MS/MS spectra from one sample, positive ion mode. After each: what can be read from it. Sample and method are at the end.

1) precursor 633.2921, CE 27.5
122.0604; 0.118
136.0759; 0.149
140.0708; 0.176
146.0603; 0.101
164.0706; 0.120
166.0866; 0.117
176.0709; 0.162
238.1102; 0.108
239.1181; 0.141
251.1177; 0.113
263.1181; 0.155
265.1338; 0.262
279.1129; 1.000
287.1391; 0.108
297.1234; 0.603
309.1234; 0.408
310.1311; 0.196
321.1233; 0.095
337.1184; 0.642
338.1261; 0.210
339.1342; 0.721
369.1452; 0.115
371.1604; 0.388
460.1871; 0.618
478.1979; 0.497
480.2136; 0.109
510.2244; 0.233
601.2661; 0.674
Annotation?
Likely formula C34H40N4O8 ([M+H]+, ion C34H41N4O8+). (p = 0.95).
Peaks: m/z 601.2661 C33H37N4O7+ (loss of CH4O); m/z 510.2244 C27H32N3O7+ (loss of C7H9NO); m/z 480.2136 C26H30N3O6+ (loss of C8H11NO2); m/z 478.1979 C26H28N3O6+ (loss of C8H13NO2); m/z 460.1871 C26H26N3O5+ (loss of C8H15NO3); m/z 371.1604 C20H23N2O5+; m/z 369.1452 C20H21N2O5+; m/z 339.1342 C19H19N2O4+; m/z 338.1261 C19H18N2O4+•; m/z 337.1184 C19H17N2O4+; m/z 321.1233 C19H17N2O3+; m/z 310.1311 C18H18N2O3+•; m/z 309.1234 C18H17N2O3+; m/z 297.1234 C17H17N2O3+; m/z 287.1391 C16H19N2O3+; m/z 279.1129 C17H15N2O2+; m/z 265.1338 C17H17N2O+; m/z 263.1181 C17H15N2O+; m/z 251.1177 C16H15N2O+; m/z 239.1181 C15H15N2O+; m/z 238.1102 C15H14N2O+•; m/z 176.0709 C10H10NO2+; m/z 166.0866 C9H12NO2+; m/z 164.0706 C9H10NO2+; m/z 146.0603 C9H8NO+; m/z 140.0708 C7H10NO2+; m/z 136.0759 C8H10NO+; m/z 122.0604 C7H8NO+
Ranked candidates for C34H40N4O8 [M+H]+: 0.45 C=CC1=C(C)C(Cc2[nH]c(C3c4[nH]c(CC5NC(=O)C(C)=C5CCO)c(C)c4C(=O)C3C(=O)OC)c(CCC(=O)O)c2C)NC1=O; 0.03 COC(=O)C1C(=O)c2c([nH]c(Cc3[nH]c(C=O)c(C)c3CCO)c2C)C1c1[nH]c(CC2NC(=O)C(C)=C2C)c(C)c1CCC(=O)O (in silico); 0.52 none of these

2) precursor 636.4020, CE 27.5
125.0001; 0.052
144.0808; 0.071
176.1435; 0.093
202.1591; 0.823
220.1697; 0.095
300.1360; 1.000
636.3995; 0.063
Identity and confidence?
Formula only (level 4): C35H58NO7P, [M+H]+.
Peaks: m/z 636.3995 precursor; m/z 300.1360 C14H23NO4P+; m/z 220.1697 C14H22NO+; m/z 202.1591 C14H20N+; m/z 176.1435 C12H18N+; m/z 144.0808 C10H10N+; m/z 125.0001 C2H6O4P+

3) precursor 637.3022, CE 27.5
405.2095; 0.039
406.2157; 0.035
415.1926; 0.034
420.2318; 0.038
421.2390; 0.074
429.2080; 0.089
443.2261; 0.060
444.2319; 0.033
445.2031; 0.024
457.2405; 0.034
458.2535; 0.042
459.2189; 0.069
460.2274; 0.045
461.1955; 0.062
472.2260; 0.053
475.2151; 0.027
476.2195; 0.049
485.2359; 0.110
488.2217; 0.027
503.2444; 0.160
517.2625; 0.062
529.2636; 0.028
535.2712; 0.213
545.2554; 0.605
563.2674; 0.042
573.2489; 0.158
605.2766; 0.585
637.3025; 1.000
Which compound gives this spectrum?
Likely formula C37H40N4O6 ([M+H]+, ion C37H41N4O6+). (p = 0.97).
Peaks: m/z 637.3025 precursor; m/z 605.2766 C36H37N4O5+ (loss of CH4O); m/z 573.2489 C35H33N4O4+ (loss of C2H8O2); m/z 545.2554 C34H33N4O3+ (loss of C3H8O3); m/z 535.2712 C33H35N4O3+ (loss of C4H6O3); m/z 488.2217 C33H30NO3+ (loss of C4H11N3O3); m/z 476.2195 C27H30N3O5+ (loss of C10H11NO); m/z 461.1955 C28H29O6+ (loss of C9H12N4); m/z 460.2274 C32H30NO2+ (loss of C5H11N3O4); m/z 444.2319 C32H30NO+ (loss of C5H11N3O5); m/z 420.2318 C30H30NO+
Ranked candidates for C37H40N4O6 [M+H]+: 0.23 C=Cc1c(C)c2cc3[nH]c(cc4nc(c(CC(=O)OC)c5nc(cc1[nH]2)C(C)=C5C(=O)OC)C(CCC(=O)OC)C4C)c(C)c3C=C; 0.77 none of these

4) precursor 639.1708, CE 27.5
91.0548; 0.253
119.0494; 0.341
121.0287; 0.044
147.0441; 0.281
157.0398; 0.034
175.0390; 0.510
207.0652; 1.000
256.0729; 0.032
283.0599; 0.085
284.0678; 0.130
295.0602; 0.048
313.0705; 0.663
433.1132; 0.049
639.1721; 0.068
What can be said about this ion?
Likely formula C32H30O14 ([M+H]+, ion C32H31O14+). Likely class: Flavonoids. (p = 0.99).
Peaks: m/z 639.1721 precursor; m/z 433.1132 C21H21O10+; m/z 313.0705 C17H13O6+; m/z 295.0602 C17H11O5+; m/z 284.0678 C16H12O5+•; m/z 283.0599 C16H11O5+; m/z 207.0652 C11H11O4+; m/z 175.0390 C10H7O3+; m/z 147.0441 C9H7O2+; m/z 121.0287 C7H5O2+; m/z 119.0494 C8H7O+; m/z 91.0548 C7H7+
Ranked candidates for C32H30O14 [M+H]+: 0.44 COc1cc(C=CC(=O)OC2C(c3c(O)cc4oc(-c5ccc(O)cc5)cc(=O)c4c3O)OC(CO)C(O)C2O)cc(OC)c1O; 0.04 COc1cc(C=CC(=O)Oc2cc3oc(-c4ccc(O)cc4)cc(=O)c3c(O)c2C2OC(CO)C(O)C(O)C2O)cc(OC)c1O; 0.52 none of these

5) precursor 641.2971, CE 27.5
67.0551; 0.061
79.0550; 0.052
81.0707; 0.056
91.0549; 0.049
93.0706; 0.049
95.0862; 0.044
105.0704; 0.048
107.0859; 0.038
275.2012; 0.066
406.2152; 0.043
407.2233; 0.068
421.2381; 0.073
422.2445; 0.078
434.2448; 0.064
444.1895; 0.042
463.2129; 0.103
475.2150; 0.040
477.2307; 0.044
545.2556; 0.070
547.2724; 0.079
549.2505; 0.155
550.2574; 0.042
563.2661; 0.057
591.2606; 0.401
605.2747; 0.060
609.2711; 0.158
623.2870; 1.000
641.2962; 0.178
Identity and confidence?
Likely formula C36H40N4O7 ([M+H]+, ion C36H41N4O7+). (p = 0.98).
Peaks: m/z 641.2962 precursor; m/z 623.2870 C36H39N4O6+ (loss of H2O); m/z 609.2711 C35H37N4O6+ (loss of CH4O); m/z 605.2747 C36H37N4O5+ (loss of 2 H2O); m/z 591.2606 C35H35N4O5+ (loss of CH6O2); m/z 563.2661 C34H35N4O4+ (loss of C2H6O3); m/z 549.2505 C33H33N4O4+ (loss of C3H8O3); m/z 547.2724 C34H35N4O3+ (loss of C2H6O4); m/z 434.2448 C26H32N3O3+; m/z 422.2445 C25H32N3O3+; m/z 275.2012 C18H27O2+; m/z 105.0704 C8H9+; m/z 95.0862 C7H11+; m/z 93.0706 C7H9+; m/z 91.0549 C7H7+; m/z 81.0707 C6H9+; m/z 79.0550 C6H7+; m/z 67.0551 C5H7+

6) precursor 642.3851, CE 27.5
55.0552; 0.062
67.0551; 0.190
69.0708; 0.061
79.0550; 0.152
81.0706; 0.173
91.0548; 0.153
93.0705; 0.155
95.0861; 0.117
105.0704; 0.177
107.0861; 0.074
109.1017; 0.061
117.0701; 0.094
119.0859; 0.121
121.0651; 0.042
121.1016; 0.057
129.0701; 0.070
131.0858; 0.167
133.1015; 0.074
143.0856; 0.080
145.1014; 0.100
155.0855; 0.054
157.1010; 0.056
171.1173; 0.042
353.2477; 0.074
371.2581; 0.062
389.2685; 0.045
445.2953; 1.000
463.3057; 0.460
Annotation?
Likely formula C33H52O11 ([M+NH4]+, ion C33H56NO11+). (p = 0.93).
Peaks: m/z 463.3057 C27H43O6+ (loss of C6H13NO5); m/z 445.2953 C27H41O5+ (loss of C6H15NO6); m/z 389.2685 C24H37O4+; m/z 371.2581 C24H35O3+; m/z 353.2477 C24H33O2+; m/z 171.1173 C13H15+; m/z 157.1010 C12H13+; m/z 155.0855 C12H11+; m/z 145.1014 C11H13+; m/z 143.0856 C11H11+; m/z 133.1015 C10H13+; m/z 131.0858 C10H11+; m/z 129.0701 C10H9+; m/z 121.1016 C9H13+; m/z 121.0651 C8H9O+; m/z 119.0859 C9H11+; m/z 117.0701 C9H9+; m/z 109.1017 C8H13+; m/z 107.0861 C8H11+; m/z 105.0704 C8H9+; m/z 95.0861 C7H11+; m/z 93.0705 C7H9+; m/z 91.0548 C7H7+; m/z 81.0706 C6H9+; m/z 79.0550 C6H7+; m/z 69.0708 C5H9+; m/z 67.0551 C5H7+; m/z 55.0552 C4H7+

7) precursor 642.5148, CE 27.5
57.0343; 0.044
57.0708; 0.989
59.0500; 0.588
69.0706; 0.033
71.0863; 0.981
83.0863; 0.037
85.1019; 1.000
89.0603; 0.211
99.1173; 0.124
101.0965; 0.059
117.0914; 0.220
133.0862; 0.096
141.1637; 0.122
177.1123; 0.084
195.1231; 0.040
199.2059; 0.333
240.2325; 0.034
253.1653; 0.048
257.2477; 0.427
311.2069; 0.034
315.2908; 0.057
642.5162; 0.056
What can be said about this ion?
Likely formula C33H68O10 ([M+NH4]+, ion C33H72NO10+). (p = 0.98).
Peaks: m/z 642.5162 precursor; m/z 315.2908 C19H39O3+; m/z 257.2477 C16H33O2+; m/z 253.1653 C11H25O6+; m/z 199.2059 C13H27O+; m/z 195.1231 C8H19O5+; m/z 177.1123 C8H17O4+; m/z 141.1637 C10H21+; m/z 133.0862 C6H13O3+; m/z 117.0914 C6H13O2+; m/z 101.0965 C6H13O+; m/z 99.1173 C7H15+; m/z 89.0603 C4H9O2+; m/z 85.1019 C6H13+; m/z 71.0863 C5H11+; m/z 59.0500 C3H7O+; m/z 57.0708 C4H9+; m/z 57.0343 C3H5O+
Ranked candidates for C33H68O10 [M+NH4]+: 0.21 CCCCCCCCCCOCC(C)OCC(C)OCC(C)OCC(C)OCC(C)OCCOCCOCCOCCO (in silico); 0.79 none of these

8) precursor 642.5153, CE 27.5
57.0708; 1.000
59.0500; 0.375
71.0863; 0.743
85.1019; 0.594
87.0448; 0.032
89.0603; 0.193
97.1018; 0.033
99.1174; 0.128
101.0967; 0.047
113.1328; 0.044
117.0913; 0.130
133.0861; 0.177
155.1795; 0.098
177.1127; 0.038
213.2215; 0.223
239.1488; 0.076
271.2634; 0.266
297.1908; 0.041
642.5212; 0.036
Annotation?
Likely formula C33H68O10 ([M+NH4]+, ion C33H72NO10+). Likely class: Organooxygen compounds. (p = 0.98).
Peaks: m/z 642.5212 precursor; m/z 297.1908 C13H29O7+; m/z 271.2634 C17H35O2+; m/z 239.1488 C10H23O6+; m/z 213.2215 C14H29O+; m/z 155.1795 C11H23+; m/z 133.0861 C6H13O3+; m/z 117.0913 C6H13O2+; m/z 113.1328 C8H17+; m/z 101.0967 C6H13O+; m/z 99.1174 C7H15+; m/z 89.0603 C4H9O2+; m/z 85.1019 C6H13+; m/z 71.0863 C5H11+; m/z 59.0500 C3H7O+; m/z 57.0708 C4H9+
Ranked candidates for C33H68O10 [M+NH4]+: 0.18 CCCCCCCCCCCOCC(C)OCC(C)OCC(C)OCC(C)OCCOCCOCCOCCOCCO (in silico); 0.82 none of these

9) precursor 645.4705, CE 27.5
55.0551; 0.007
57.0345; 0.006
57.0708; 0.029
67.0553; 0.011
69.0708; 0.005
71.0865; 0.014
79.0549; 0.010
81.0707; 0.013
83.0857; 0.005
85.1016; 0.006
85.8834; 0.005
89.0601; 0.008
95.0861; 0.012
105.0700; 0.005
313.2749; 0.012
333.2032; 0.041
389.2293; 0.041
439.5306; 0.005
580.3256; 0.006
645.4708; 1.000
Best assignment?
Likely formula C37H66O7 ([M+Na]+, ion C37H66NaO7+). (p = 0.90).
Peaks: m/z 645.4708 precursor; m/z 389.2293 C21H34NaO5+; m/z 333.2032 C18H30NaO4+; m/z 313.2749 C19H37O3+; m/z 105.0700 C8H9+; m/z 95.0861 C7H11+; m/z 85.1016 C6H13+; m/z 83.0857 C6H11+; m/z 81.0707 C6H9+; m/z 79.0549 C6H7+; m/z 71.0865 C5H11+; m/z 69.0708 C5H9+; m/z 67.0553 C5H7+; m/z 57.0708 C4H9+; m/z 57.0345 C3H5O+; m/z 55.0551 C4H7+

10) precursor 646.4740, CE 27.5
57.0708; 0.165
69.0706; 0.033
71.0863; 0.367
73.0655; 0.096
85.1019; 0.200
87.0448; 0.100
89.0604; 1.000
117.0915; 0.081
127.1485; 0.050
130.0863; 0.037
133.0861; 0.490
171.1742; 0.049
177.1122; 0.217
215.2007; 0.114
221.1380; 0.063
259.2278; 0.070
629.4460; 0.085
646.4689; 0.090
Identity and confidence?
Likely formula C31H64O12 ([M+NH4]+, ion C31H68NO12+). (p = 0.99).
Peaks: m/z 646.4689 precursor; m/z 629.4460 C31H65O12+ (loss of NH3); m/z 259.2278 C15H31O3+; m/z 221.1380 C10H21O5+; m/z 215.2007 C13H27O2+; m/z 177.1122 C8H17O4+; m/z 171.1742 C11H23O+; m/z 133.0861 C6H13O3+; m/z 127.1485 C9H19+; m/z 117.0915 C6H13O2+; m/z 89.0604 C4H9O2+; m/z 87.0448 C4H7O2+; m/z 85.1019 C6H13+; m/z 73.0655 C4H9O+; m/z 71.0863 C5H11+; m/z 57.0708 C4H9+
Ranked candidates for C31H64O12 [M+NH4]+: 0.45 CCCCCCCCCOCCOCCOCCOCCOCCOCCOCCOCCOCCOCCOCCO; 0.55 none of these

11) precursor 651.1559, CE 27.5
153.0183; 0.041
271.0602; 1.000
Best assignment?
The ion is C29H31O17+. Likely class: Flavonoids. (p = 0.90).
Peaks: m/z 271.0602 C15H11O5+; m/z 153.0183 C7H5O4+

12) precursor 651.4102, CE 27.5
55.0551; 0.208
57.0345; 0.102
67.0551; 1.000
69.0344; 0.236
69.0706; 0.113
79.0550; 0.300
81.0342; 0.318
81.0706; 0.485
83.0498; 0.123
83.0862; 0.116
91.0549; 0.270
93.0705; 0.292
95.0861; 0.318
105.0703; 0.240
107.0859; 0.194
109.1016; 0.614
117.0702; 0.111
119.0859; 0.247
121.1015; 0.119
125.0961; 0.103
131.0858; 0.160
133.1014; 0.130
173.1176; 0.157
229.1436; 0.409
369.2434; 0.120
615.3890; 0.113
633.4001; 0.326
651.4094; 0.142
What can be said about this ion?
The ion is C36H59O10+. (p = 0.99).
Peaks: m/z 651.4094 precursor; m/z 633.4001 C36H57O9+ (loss of H2O); m/z 615.3890 C36H55O8+ (loss of 2 H2O); m/z 369.2434 C24H33O3+; m/z 229.1436 C12H21O4+; m/z 173.1176 C9H17O3+; m/z 133.1014 C10H13+; m/z 131.0858 C10H11+; m/z 125.0961 C8H13O+; m/z 121.1015 C9H13+; m/z 119.0859 C9H11+; m/z 117.0702 C9H9+; m/z 109.1016 C8H13+; m/z 107.0859 C8H11+; m/z 105.0703 C8H9+; m/z 95.0861 C7H11+; m/z 93.0705 C7H9+; m/z 91.0549 C7H7+; m/z 83.0862 C6H11+; m/z 83.0498 C5H7O+; m/z 81.0706 C6H9+; m/z 81.0342 C5H5O+; m/z 79.0550 C6H7+; m/z 69.0706 C5H9+; m/z 69.0344 C4H5O+; m/z 67.0551 C5H7+; m/z 57.0345 C3H5O+; m/z 55.0551 C4H7+

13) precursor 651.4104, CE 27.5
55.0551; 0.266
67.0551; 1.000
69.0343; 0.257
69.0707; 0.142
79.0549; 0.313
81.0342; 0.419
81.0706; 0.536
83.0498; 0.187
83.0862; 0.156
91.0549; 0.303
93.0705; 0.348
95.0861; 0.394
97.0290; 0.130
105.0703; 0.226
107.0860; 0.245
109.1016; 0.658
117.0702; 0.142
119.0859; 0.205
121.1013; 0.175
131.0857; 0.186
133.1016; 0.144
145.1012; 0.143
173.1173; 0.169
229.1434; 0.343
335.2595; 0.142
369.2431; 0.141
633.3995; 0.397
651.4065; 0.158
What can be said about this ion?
The ion is C36H59O10+. (p = 0.99).
Peaks: m/z 651.4065 precursor; m/z 633.3995 C36H57O9+ (loss of H2O); m/z 369.2431 C24H33O3+; m/z 335.2595 C21H35O3+; m/z 229.1434 C12H21O4+; m/z 173.1173 C9H17O3+; m/z 145.1012 C11H13+; m/z 133.1016 C10H13+; m/z 131.0857 C10H11+; m/z 121.1013 C9H13+; m/z 119.0859 C9H11+; m/z 117.0702 C9H9+; m/z 109.1016 C8H13+; m/z 107.0860 C8H11+; m/z 105.0703 C8H9+; m/z 97.0290 C5H5O2+; m/z 95.0861 C7H11+; m/z 93.0705 C7H9+; m/z 91.0549 C7H7+; m/z 83.0862 C6H11+; m/z 83.0498 C5H7O+; m/z 81.0706 C6H9+; m/z 81.0342 C5H5O+; m/z 79.0549 C6H7+; m/z 69.0707 C5H9+; m/z 69.0343 C4H5O+; m/z 67.0551 C5H7+; m/z 55.0551 C4H7+

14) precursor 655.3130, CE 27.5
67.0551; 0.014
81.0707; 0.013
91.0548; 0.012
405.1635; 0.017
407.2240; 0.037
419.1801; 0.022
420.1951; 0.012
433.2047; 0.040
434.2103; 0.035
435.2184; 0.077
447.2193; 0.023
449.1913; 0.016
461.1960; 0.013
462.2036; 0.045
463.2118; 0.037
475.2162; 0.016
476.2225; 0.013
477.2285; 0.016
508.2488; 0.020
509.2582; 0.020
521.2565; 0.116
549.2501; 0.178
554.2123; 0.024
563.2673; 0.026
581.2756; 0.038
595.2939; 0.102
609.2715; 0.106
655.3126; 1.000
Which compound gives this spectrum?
Likely formula C37H42N4O7 ([M+H]+, ion C37H43N4O7+). (p = 0.92).
Peaks: m/z 655.3126 precursor; m/z 609.2715 C35H37N4O6+ (loss of C2H6O); m/z 581.2756 C34H37N4O5+ (loss of C3H6O2); m/z 549.2501 C33H33N4O4+ (loss of C4H10O3); m/z 521.2565 C32H33N4O3+ (loss of C5H10O4); m/z 509.2582 C36H33N2O+ (loss of CH10N2O6); m/z 508.2488 C33H34NO4+ (loss of C4H9N3O3); m/z 476.2225 C32H30NO3+ (loss of C5H13N3O4); m/z 475.2162 C35H27N2+ (loss of C2H16N2O7); m/z 462.2036 C26H28N3O5+ (loss of C11H15NO2); m/z 449.1913 C34H25O+; m/z 447.2193 C29H27N4O+; m/z 433.2047 C30H27NO2+•; m/z 419.1801 C21H27N2O7+; m/z 407.2240 C27H27N4+; m/z 91.0548 C7H7+; m/z 81.0707 C6H9+; m/z 67.0551 C5H7+

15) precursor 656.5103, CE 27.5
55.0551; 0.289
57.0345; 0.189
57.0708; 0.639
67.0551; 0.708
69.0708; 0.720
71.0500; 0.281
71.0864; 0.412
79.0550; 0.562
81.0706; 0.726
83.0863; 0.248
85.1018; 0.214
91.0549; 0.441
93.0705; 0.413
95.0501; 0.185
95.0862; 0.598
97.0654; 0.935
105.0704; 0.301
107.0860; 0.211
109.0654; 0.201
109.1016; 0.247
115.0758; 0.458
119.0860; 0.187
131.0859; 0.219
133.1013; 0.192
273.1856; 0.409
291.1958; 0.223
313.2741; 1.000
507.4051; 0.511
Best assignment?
Likely formula C37H66O8 ([M+NH4]+, ion C37H70NO8+). Likely class: Fatty Acyls. (p = 0.99).
Peaks: m/z 507.4051 C31H55O5+ (loss of C6H15NO3); m/z 313.2741 C19H37O3+; m/z 291.1958 C18H27O3+; m/z 273.1856 C18H25O2+; m/z 133.1013 C10H13+; m/z 131.0859 C10H11+; m/z 119.0860 C9H11+; m/z 115.0758 C6H11O2+; m/z 109.1016 C8H13+; m/z 109.0654 C7H9O+; m/z 107.0860 C8H11+; m/z 105.0704 C8H9+; m/z 97.0654 C6H9O+; m/z 95.0862 C7H11+; m/z 95.0501 C6H7O+; m/z 93.0705 C7H9+; m/z 91.0549 C7H7+; m/z 85.1018 C6H13+; m/z 83.0863 C6H11+; m/z 81.0706 C6H9+; m/z 79.0550 C6H7+; m/z 71.0864 C5H11+; m/z 71.0500 C4H7O+; m/z 69.0708 C5H9+; m/z 67.0551 C5H7+; m/z 57.0708 C4H9+; m/z 57.0345 C3H5O+; m/z 55.0551 C4H7+
Ranked candidates for C37H66O8 [M+NH4]+: 0.08 CCCCCCCCCCCCCCCC(=O)OCC(O)COC(=O)CC=CCC1C(O)CC(O)C1C=CC(O)CCCCC; 0.04 Bullatalicin, CCCCCCCCCCC(O)C1CCC(C(O)CCC(O)C2CCC(CCCCCCCC(O)CC3=CC(C)OC3=O)O2)O1; 0.88 none of these

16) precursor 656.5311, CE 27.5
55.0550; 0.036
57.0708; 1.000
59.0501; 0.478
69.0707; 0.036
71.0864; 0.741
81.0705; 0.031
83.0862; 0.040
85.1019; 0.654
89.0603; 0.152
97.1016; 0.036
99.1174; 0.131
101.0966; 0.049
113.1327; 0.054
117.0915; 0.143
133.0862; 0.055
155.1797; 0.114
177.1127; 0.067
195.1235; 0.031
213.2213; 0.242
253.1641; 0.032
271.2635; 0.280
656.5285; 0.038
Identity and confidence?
Likely formula C34H70O10 ([M+NH4]+, ion C34H74NO10+). (p = 0.95).
Peaks: m/z 656.5285 precursor; m/z 271.2635 C17H35O2+; m/z 213.2213 C14H29O+; m/z 155.1797 C11H23+; m/z 117.0915 C6H13O2+; m/z 113.1327 C8H17+; m/z 101.0966 C6H13O+; m/z 99.1174 C7H15+; m/z 85.1019 C6H13+; m/z 83.0862 C6H11+; m/z 71.0864 C5H11+; m/z 59.0501 C3H7O+; m/z 57.0708 C4H9+
Ranked candidates for C34H70O10 [M+NH4]+: 0.26 CCCCCCCCCCCCOCC(C)OCC(C)OCC(C)OCC(C)OCCOCCOCCOCCOCCO; 0.06 CCCCCCCCCCCCCOCC(C)OCC(C)OCC(C)OCCOCCOCCOCCOCCOCCO; 0.68 none of these

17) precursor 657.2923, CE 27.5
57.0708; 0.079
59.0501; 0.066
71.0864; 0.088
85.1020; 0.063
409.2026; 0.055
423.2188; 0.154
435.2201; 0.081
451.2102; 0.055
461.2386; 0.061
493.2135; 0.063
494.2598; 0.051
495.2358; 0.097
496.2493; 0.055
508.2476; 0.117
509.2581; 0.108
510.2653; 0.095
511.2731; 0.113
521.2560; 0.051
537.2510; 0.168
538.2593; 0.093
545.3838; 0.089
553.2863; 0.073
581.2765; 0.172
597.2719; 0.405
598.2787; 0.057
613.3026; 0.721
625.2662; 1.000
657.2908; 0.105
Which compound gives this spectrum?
Likely formula C36H40N4O8 ([M+H]+, ion C36H41N4O8+). (p = 0.90).
Peaks: m/z 657.2908 precursor; m/z 625.2662 C35H37N4O7+ (loss of CH4O); m/z 613.3026 C35H41N4O6+ (loss of CO2); m/z 597.2719 C34H37N4O6+ (loss of C2H4O2); m/z 581.2765 C34H37N4O5+ (loss of C2H4O3); m/z 538.2593 C34H36NO5+ (loss of C2H5N3O3); m/z 510.2653 C33H36NO4+ (loss of C3H5N3O4); m/z 509.2581 C33H35NO4+•; m/z 496.2493 C32H34NO4+ (loss of C4H7N3O4); m/z 494.2598 C35H32N3+ (loss of CH9NO8); m/z 493.2135 C31H29N2O4+ (loss of C5H12N2O4); m/z 461.2386 C23H33N4O6+ (loss of C13H8O2); m/z 85.1020 C6H13+; m/z 71.0864 C5H11+; m/z 59.0501 C3H7O+; m/z 57.0708 C4H9+

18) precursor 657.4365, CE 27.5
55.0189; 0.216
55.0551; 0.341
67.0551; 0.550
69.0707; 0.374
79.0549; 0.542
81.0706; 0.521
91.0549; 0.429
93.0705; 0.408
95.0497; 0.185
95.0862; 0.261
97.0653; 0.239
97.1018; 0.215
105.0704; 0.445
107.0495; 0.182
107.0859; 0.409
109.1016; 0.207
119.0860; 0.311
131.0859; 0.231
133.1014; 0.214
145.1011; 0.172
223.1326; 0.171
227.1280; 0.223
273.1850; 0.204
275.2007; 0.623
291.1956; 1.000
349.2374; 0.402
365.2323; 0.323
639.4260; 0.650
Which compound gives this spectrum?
The ion is C39H61O8+. (p = 0.93).
Peaks: m/z 639.4260 C39H59O7+ (loss of H2O); m/z 365.2323 C21H33O5+; m/z 349.2374 C21H33O4+; m/z 291.1956 C18H27O3+; m/z 275.2007 C18H27O2+; m/z 273.1850 C18H25O2+; m/z 227.1280 C12H19O4+; m/z 223.1326 C13H19O3+; m/z 145.1011 C11H13+; m/z 133.1014 C10H13+; m/z 131.0859 C10H11+; m/z 119.0860 C9H11+; m/z 109.1016 C8H13+; m/z 107.0859 C8H11+; m/z 107.0495 C7H7O+; m/z 105.0704 C8H9+; m/z 97.1018 C7H13+; m/z 97.0653 C6H9O+; m/z 95.0862 C7H11+; m/z 95.0497 C6H7O+; m/z 93.0705 C7H9+; m/z 91.0549 C7H7+; m/z 81.0706 C6H9+; m/z 79.0549 C6H7+; m/z 69.0707 C5H9+; m/z 67.0551 C5H7+; m/z 55.0551 C4H7+; m/z 55.0189 C3H3O+

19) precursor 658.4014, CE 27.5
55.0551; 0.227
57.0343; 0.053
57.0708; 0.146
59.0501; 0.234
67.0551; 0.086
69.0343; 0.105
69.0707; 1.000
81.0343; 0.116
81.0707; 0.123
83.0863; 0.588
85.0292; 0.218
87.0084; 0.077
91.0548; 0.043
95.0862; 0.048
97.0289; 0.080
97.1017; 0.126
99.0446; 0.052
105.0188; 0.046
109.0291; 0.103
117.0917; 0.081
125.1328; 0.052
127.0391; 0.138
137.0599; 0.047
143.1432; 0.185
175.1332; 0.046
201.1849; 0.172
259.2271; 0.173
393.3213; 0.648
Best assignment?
Likely formula C30H56O14 ([M+NH4]+, ion C30H60NO14+). (p = 0.96).
Peaks: m/z 393.3213 C21H45O6+; m/z 259.2271 C15H31O3+; m/z 201.1849 C12H25O2+; m/z 175.1332 C9H19O3+; m/z 143.1432 C9H19O+; m/z 137.0599 C8H9O2+; m/z 127.0391 C6H7O3+; m/z 125.1328 C9H17+; m/z 117.0917 C6H13O2+; m/z 109.0291 C6H5O2+; m/z 105.0188 C3H5O4+; m/z 99.0446 C5H7O2+; m/z 97.1017 C7H13+; m/z 97.0289 C5H5O2+; m/z 95.0862 C7H11+; m/z 91.0548 C7H7+; m/z 87.0084 C3H3O3+; m/z 85.0292 C4H5O2+; m/z 83.0863 C6H11+; m/z 81.0707 C6H9+; m/z 81.0343 C5H5O+; m/z 69.0707 C5H9+; m/z 69.0343 C4H5O+; m/z 67.0551 C5H7+; m/z 59.0501 C3H7O+; m/z 57.0708 C4H9+; m/z 57.0343 C3H5O+; m/z 55.0551 C4H7+

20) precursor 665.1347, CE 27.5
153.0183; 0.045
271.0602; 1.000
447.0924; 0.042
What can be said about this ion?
Likely formula C29H28O18 ([M+H]+, ion C29H29O18+). (p = 0.98).
Peaks: m/z 447.0924 C21H19O11+; m/z 271.0602 C15H11O5+; m/z 153.0183 C7H5O4+

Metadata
Organism listed for the study: Erythrina variegata
Mass spectrometer: Q Exactive
Dataset: Reference metabolome of Erythrina variegata, several tissues, redundant spectra removed
